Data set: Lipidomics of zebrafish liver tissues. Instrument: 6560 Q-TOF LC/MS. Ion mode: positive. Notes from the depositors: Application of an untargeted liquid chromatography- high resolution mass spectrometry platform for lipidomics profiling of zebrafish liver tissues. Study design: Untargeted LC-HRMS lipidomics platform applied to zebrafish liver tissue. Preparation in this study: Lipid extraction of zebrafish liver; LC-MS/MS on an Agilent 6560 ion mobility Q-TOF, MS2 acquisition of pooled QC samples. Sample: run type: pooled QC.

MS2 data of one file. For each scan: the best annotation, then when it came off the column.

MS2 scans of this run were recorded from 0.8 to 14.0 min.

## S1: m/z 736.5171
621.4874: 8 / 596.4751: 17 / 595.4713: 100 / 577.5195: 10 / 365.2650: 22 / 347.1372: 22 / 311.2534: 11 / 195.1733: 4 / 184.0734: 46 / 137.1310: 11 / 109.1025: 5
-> Ion C38H75NO10P+, likely [M+H]+ of C38H74NO10P; structure open. Class: Glycerophospholipids. RT = 5.8 min.
Peaks:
- m/z 184.0734 C5H15NO4P+
- m/z 195.1733 C13H23O+
- m/z 577.5195 C37H69O4+
- m/z 595.4713 C32H68O7P+

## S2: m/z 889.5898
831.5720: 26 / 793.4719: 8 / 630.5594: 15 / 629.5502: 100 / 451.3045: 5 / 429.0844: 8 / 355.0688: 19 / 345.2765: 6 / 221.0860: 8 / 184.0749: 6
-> Ion C47H86O13P+, likely [M+H]+ of C47H85O13P; structure open. Class: Glycerophospholipids. RT = 6.0 min.
Peaks:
- m/z 345.2765 C23H37O2+
- m/z 451.3045 C26H43O6+
- m/z 629.5502 C41H73O4+
- m/z 630.5594 C41H74O4+•
- m/z 831.5720 C45H84O11P+

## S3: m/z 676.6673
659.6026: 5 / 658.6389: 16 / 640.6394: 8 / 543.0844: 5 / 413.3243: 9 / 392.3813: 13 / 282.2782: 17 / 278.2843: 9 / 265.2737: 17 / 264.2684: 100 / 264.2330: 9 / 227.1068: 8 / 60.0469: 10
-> Level 3: Cer 18:1;O2/26:1 | C44H85NO3 | [M+H]+. RT = 7.4 min.
Peaks:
- m/z 264.2330 C17H30NO+
- m/z 264.2684 C18H34N+
- m/z 278.2843 C19H36N+
- m/z 282.2782 C18H36NO+
- m/z 640.6394 C44H82NO+

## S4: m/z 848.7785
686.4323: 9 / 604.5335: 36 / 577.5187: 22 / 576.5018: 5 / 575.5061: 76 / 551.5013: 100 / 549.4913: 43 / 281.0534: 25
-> triacylglycerol; TG 50:2; C53H98O6; [M+NH4]+. Sum composition; the individual chains are not resolved. RT = 11.2 min.
Peaks:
- m/z 551.5013 C35H67O4+
- m/z 575.5061 C37H67O4+
- m/z 576.5018 C36H66NO4+
- m/z 577.5187 C37H69O4+

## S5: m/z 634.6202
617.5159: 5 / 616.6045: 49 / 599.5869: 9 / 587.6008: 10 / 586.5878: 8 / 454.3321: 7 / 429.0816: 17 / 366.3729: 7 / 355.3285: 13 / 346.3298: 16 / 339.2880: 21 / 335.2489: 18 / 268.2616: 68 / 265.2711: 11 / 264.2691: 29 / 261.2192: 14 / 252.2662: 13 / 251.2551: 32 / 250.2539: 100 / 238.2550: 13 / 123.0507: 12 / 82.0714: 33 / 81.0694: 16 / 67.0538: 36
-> Ion C41H80NO3+, likely [M+H]+ of C41H79NO3; structure open. RT = 7.1 min.
Peaks:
- m/z 67.0538 C5H7+
- m/z 81.0694 C6H9+
- m/z 250.2539 C17H32N+
- m/z 264.2691 C18H34N+
- m/z 268.2616 C17H34NO+
- m/z 339.2880 C21H39O3+
- m/z 346.3298 C20H44NO3+
- m/z 366.3729 C24H48NO+
- m/z 586.5878 C40H76NO+
- m/z 616.6045 C41H78NO2+

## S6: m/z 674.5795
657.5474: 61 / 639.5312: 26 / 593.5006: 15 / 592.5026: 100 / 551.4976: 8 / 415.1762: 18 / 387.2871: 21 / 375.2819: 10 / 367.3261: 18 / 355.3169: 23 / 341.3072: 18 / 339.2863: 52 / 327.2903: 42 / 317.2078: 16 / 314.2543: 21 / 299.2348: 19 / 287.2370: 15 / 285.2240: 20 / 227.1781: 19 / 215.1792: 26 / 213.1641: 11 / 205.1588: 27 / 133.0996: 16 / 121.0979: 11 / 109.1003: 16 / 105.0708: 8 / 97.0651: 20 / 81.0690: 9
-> Fragments are those of a diacylglycerol. Mass fits DG 39:5, C42H72O5, as [M+NH4]+. RT = 6.9 min.
Peaks:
- m/z 81.0690 C6H9+
- m/z 97.0651 C6H9O+
- m/z 105.0708 C8H9+
- m/z 109.1003 C8H13+
- m/z 205.1588 C14H21O+
- m/z 213.1641 C16H21+
- m/z 215.1792 C16H23+
- m/z 227.1781 C17H23+
- m/z 287.2370 C20H31O+
- m/z 299.2348 C21H31O+
- m/z 327.2903 C20H39O3+
- m/z 341.3072 C24H39N+•
- m/z 387.2871 C25H39O3+
- m/z 592.5026 C37H68O5+•
- m/z 593.5006 C36H67NO5+•
- m/z 639.5312 C42H71O4+
- m/z 657.5474 C42H73O5+

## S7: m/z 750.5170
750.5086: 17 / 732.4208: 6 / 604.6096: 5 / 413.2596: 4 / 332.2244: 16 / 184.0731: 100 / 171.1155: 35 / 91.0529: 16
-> Level 3: PC 34:6 | C42H72NO8P | [M+H]+. RT = 5.4 min.
Peaks:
- m/z 171.1155 C13H15+
- m/z 184.0731 C5H15NO4P+
- m/z 750.5086 precursor

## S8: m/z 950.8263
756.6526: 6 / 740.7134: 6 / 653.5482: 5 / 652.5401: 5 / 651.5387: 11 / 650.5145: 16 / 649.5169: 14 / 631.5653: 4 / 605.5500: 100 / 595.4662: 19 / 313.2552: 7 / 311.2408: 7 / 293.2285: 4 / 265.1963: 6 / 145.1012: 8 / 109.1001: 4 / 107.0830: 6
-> Lipid: TG 58:7 (C61H104O6, [M+NH4]+). RT = 8.0 min.
Peaks:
- m/z 109.1001 C8H13+
- m/z 145.1012 C11H13+
- m/z 265.1963 C20H25+
- m/z 605.5500 C39H73O4+
- m/z 631.5653 C41H75O4+
- m/z 649.5169 C43H69O4+
- m/z 650.5145 C42H68NO4+
- m/z 651.5387 C39H73NO6+•
- m/z 653.5482 C43H73O4+
- m/z 740.7134 C46H94NO5+
- m/z 756.6526 C48H86NO5+

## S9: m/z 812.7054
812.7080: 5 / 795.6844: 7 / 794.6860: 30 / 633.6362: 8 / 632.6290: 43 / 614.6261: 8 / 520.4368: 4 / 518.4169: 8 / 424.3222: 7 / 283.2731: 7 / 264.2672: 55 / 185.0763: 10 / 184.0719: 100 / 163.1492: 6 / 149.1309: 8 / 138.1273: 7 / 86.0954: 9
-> Lipid: HexCer 18:1;O2/24:0 (C48H93NO8, [M+H]+). RT = 7.3 min.
Peaks:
- m/z 138.1273 C9H16N+
- m/z 264.2672 C18H34N+
- m/z 424.3222 C28H42NO2+
- m/z 614.6261 C42H80NO+
- m/z 632.6290 C46H80+•
- m/z 633.6362 C46H81+
- m/z 794.6860 C48H92NO7+

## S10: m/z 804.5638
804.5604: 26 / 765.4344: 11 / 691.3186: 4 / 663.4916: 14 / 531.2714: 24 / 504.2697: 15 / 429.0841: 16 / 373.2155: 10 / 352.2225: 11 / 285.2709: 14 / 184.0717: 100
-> Level 3: PC 38:7 | C46H78NO8P | [M+H]+. RT = 5.1 min.
Peaks:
- m/z 184.0717 C9H12O4+•
- m/z 352.2225 C16H35NO5P+
- m/z 504.2697 C24H43NO8P+
- m/z 531.2714 C29H42NO6P+•
- m/z 804.5604 precursor

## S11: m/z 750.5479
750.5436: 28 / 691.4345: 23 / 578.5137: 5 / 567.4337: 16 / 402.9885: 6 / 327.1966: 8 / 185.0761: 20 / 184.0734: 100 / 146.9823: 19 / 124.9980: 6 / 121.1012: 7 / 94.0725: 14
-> Ion C43H77NO7P+, likely [M+H]+ of C43H76NO7P; structure open. RT = 5.8 min.
Peaks:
- m/z 121.1012 C9H13+
- m/z 184.0734 C5H15NO4P+
- m/z 327.1966 C21H27O3+
- m/z 578.5137 C36H68NO4+
- m/z 750.5436 precursor

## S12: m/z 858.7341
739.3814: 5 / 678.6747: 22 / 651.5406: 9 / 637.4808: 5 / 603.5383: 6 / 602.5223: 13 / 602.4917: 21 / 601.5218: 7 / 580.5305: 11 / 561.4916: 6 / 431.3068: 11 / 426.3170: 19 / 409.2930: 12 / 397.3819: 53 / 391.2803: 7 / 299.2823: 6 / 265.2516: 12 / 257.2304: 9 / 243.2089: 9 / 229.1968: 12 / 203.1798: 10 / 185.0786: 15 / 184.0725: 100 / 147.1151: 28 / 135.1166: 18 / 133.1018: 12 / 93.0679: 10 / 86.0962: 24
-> Level 3: PC O-42:1 | C50H100NO7P | [M+H]+. RT = 7.5 min.
Peaks:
- m/z 86.0962 C5H12N+
- m/z 133.1018 C10H13+
- m/z 135.1166 C10H15+
- m/z 184.0725 C5H15NO4P+
- m/z 203.1798 C15H23+
- m/z 243.2089 C18H27+
- m/z 265.2516 C18H33O+
- m/z 397.3819 C29H49+
- m/z 580.5305 C36H70NO4+
- m/z 602.4917 C34H69NO5P+
- m/z 678.6747 C44H88NO3+
